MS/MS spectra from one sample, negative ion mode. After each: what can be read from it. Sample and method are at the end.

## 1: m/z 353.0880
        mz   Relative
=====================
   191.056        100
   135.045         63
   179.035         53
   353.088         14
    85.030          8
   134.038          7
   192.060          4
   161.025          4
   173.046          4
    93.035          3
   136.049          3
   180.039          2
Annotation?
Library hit: Chlorogenic Acid; C16H18O9; [M-H]-; O=C(C=Cc1ccc(O)c(O)c1)OC1CC(O)(C(=O)O)CC(O)C1O. Energy setting: 27.5.
Peak formulas, by exact mass: 85.030: C4H5O2-; 93.035: C6H5O-; 135.045: C8H7O2-; 161.025: C9H5O3-; 173.046: C7H9O5-; 179.035: C9H7O4- caffeate; 191.056: C7H11O6- quinate; 353.088: C16H17O9- (precursor)

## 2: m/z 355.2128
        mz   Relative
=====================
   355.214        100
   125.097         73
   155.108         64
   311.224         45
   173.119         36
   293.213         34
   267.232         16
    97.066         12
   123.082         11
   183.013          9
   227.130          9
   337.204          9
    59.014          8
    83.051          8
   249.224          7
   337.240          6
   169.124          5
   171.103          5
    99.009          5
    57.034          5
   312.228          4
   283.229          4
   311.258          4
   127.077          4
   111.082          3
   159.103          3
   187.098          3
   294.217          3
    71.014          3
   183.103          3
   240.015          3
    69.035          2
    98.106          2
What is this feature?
Ion C19H31O6-, likely [M-H]- of C19H32O6; structure open. Energy setting: 27.5.
Peak formulas, by exact mass: 57.034: C3H5O-; 59.014: C2H3O2-; 71.014: C3H3O2-; 83.051: C5H7O-; 97.066: C6H9O-; 99.009: C4H3O3-; 111.082: C7H11O-; 123.082: C8H11O-; 125.097: C8H13O-; 127.077: C7H11O2-; 155.108: C9H15O2-; 159.103: C8H15O3-; 169.124: C10H17O2-; 171.103: C9H15O3-; 173.119: C9H17O3-; 187.098: C9H15O4-; 227.130: C12H19O4-; 249.224: C17H29O-; 283.229: C17H31O3- loss of C2O3; 293.213: C18H29O3- loss of CH2O3; 311.224: C18H31O4- loss of CO2; 355.214: C19H31O6- (precursor)

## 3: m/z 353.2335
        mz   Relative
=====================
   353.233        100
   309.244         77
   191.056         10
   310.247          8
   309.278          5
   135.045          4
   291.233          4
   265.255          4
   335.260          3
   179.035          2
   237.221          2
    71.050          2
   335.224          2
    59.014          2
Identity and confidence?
Ion C20H33O5-, likely [M-H]- of C20H34O5; structure open. Energy setting: 27.5.
Peak formulas, by exact mass: 135.045: C8H7O2-; 265.255: C18H33O- loss of C2O4; 291.233: C19H31O2- loss of CH2O3; 309.244: C19H33O3- loss of CO2; 353.233: C20H33O5- (precursor)

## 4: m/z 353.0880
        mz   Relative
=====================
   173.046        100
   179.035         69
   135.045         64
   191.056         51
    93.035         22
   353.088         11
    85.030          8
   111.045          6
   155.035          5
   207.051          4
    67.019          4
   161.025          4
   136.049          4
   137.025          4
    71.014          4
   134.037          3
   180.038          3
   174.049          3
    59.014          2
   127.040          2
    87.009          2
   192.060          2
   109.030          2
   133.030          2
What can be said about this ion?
Cryptochlorogenic acid, C16H18O9, [M-H]-, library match (level 2). SMILES O=C(C=Cc1ccc(O)c(O)c1)OC1C(O)CC(O)(C(=O)O)CC1O. Energy setting: 27.5.
Peak formulas, by exact mass: 59.014: C2H3O2- acetate or sugar cross-ring ion; 67.019: C4H3O-; 71.014: C3H3O2-; 85.030: C4H5O2-; 87.009: C3H3O3-; 93.035: C6H5O-; 109.030: C6H5O2-; 111.045: C6H7O2-; 127.040: C6H7O3-; 133.030: C8H5O2-; 135.045: C8H7O2-; 137.025: C7H5O3-; 155.035: C7H7O4-; 161.025: C9H5O3-; 173.046: C7H9O5-; 179.035: C9H7O4- caffeate; 191.056: C7H11O6- quinate; 353.088: C16H17O9- (precursor)

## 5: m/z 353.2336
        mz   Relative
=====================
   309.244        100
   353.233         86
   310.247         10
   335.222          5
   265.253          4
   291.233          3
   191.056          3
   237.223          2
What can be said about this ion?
Ion C20H33O5-, likely [M-H]- of C20H34O5; structure open. Energy setting: 27.5.
Peak formulas, by exact mass: 309.244: C19H33O3- loss of CO2; 353.233: C20H33O5- (precursor)

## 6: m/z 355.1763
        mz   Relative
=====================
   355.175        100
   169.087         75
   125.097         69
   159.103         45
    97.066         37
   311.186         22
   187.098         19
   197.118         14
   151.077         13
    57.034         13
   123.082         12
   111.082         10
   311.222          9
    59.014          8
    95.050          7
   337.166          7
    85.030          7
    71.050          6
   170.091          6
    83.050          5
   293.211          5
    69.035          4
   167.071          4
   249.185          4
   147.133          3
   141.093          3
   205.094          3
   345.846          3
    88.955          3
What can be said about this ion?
Ion C18H27O7-, likely [M-H]- of C18H28O7; structure open. Energy setting: 27.5.
Peak formulas, by exact mass: 57.034: C3H5O-; 59.014: C2H3O2-; 69.035: C4H5O-; 71.050: C4H7O-; 83.050: C5H7O-; 85.030: C4H5O2-; 95.050: C6H7O-; 97.066: C6H9O-; 111.082: C7H11O-; 123.082: C8H11O-; 125.097: C8H13O-; 141.093: C8H13O2-; 151.077: C9H11O2-; 159.103: C8H15O3-; 167.071: C9H11O3-; 169.087: C9H13O3-; 187.098: C9H15O4-; 197.118: C11H17O3-; 311.186: C17H27O5- loss of CO2; 337.166: C18H25O6- loss of H2O; 355.175: C18H27O7- (precursor)

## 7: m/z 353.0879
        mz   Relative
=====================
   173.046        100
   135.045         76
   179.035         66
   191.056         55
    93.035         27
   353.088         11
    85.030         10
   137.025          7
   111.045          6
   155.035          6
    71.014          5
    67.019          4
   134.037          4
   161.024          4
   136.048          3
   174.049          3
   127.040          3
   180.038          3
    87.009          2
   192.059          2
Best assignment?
Putatively Cryptochlorogenic acid (C16H18O9, [M-H]-): O=C(C=Cc1ccc(O)c(O)c1)OC1C(O)CC(O)(C(=O)O)CC1O. Energy setting: 27.5.
Peak formulas, by exact mass: 67.019: C4H3O-; 71.014: C3H3O2-; 85.030: C4H5O2-; 87.009: C3H3O3-; 93.035: C6H5O-; 111.045: C6H7O2-; 127.040: C6H7O3-; 135.045: C8H7O2-; 137.025: C7H5O3-; 155.035: C7H7O4-; 161.024: C9H5O3-; 173.046: C7H9O5-; 179.035: C9H7O4- caffeate; 191.056: C7H11O6- quinate; 353.088: C16H17O9- (precursor)

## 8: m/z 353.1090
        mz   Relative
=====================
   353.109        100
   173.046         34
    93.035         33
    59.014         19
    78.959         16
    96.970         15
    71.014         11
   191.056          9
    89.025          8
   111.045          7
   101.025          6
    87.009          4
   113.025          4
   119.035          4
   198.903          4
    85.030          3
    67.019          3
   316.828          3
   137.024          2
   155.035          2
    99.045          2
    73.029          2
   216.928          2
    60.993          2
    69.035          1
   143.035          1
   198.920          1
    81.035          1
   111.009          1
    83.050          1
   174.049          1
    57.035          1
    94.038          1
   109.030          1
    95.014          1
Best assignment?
Ion C13H21O11-, likely [M-H]- of C13H22O11; structure open. Energy setting: 27.5.
Peak formulas, by exact mass: 59.014: C2H3O2-; 60.993: CHO3-; 67.019: C4H3O-; 69.035: C4H5O-; 71.014: C3H3O2-; 73.029: C3H5O2-; 85.030: C4H5O2-; 87.009: C3H3O3-; 89.025: C3H5O3-; 93.035: C6H5O-; 99.045: C5H7O2-; 101.025: C4H5O3-; 111.045: C6H7O2-; 113.025: C5H5O3-; 119.035: C4H7O4-; 137.024: C7H5O3-; 143.035: C6H7O4-; 155.035: C7H7O4-; 173.046: C7H9O5-; 191.056: C7H11O6-; 353.109: C13H21O11- (precursor)

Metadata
Study organism: Ilex latifolia
Mass spectrometer: Q Exactive
Project: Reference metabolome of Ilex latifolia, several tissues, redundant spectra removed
